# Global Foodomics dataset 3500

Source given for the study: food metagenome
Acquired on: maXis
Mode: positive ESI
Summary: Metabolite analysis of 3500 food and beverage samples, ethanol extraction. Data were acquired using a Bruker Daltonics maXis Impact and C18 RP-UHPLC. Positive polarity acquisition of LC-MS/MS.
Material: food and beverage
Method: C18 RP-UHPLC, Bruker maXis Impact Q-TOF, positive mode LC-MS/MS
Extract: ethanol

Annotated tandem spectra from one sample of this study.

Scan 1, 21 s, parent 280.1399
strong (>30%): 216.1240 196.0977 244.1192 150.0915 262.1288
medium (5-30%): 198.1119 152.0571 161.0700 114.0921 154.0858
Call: Ion C11H22NO7+, likely [M+H]+ of C11H21NO7; structure open. Likely class: Carboxylic acids and derivatives. Confidence 0.96.
Assigned peaks: 262.1288 C11H20NO6+; 244.1192 C11H18NO5+; 216.1240 C10H18NO4+; 198.1119 C10H16NO3+; 196.0977 C10H14NO3+; 154.0858 C8H12NO2+; 150.0915 C9H12NO+; 114.0921 C6H12NO+
Chance of each structure for C11H21NO7 [M+H]+: CC(C)C(NCC(=O)C(O)C(O)C(O)CO)C(=O)O, p=22%; N-(1-Deoxy-1-fructosyl)valine, CC(C)C(NCC1(O)OC(CO)C(O)C1O)C(=O)O, p=20%; N-(1-deoxy-fructopyranos-1-yl)-valine betaine, CC(C)C(NCC1(O)OCC(O)C(O)C1O)C(=O)O, p=19%; CC(C)C(NC(C=O)C(O)C(O)C(O)CO)C(=O)O, p=8%; something else, p=31%

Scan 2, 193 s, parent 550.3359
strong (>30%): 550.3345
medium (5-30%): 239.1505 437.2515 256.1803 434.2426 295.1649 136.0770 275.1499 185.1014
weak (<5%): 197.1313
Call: Ion C26H44N7O6+, likely [M+H]+ of C26H43N7O6; structure open. Confidence 0.99.
Assigned peaks: 550.3345 C26H44N7O6+ precursor; 437.2515 C20H33N6O5+; 256.1803 C16H22N3+; 239.1505 C11H19N4O2+; 197.1313 C15H17+
Chance of each structure for C26H43N7O6 [M+H]+: CC(C)CC(NC(=O)C(Cc1ccc(O)cc1)NC(=O)C(CCCN=C(N)N)NC(=O)C(N)C(C)C)C(=O)O, p=25%; CCC(C)C(NC(=O)C(Cc1ccc(O)cc1)NC(=O)C(CCCNC(=N)N)NC(=O)C(N)C(C)C)C(=O)O (in silico), p=9%; something else, p=66%

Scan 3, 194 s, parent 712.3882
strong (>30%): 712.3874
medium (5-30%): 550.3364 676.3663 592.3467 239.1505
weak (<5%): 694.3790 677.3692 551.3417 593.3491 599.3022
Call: Formula C41H50FN5O5 ([M+H]+), rings plus double bonds: 19. No structure assigned.
Assigned peaks: 712.3874 C41H51FN5O5+ precursor; 694.3790 C41H49FN5O4+; 676.3663 C41H47FN5O3+
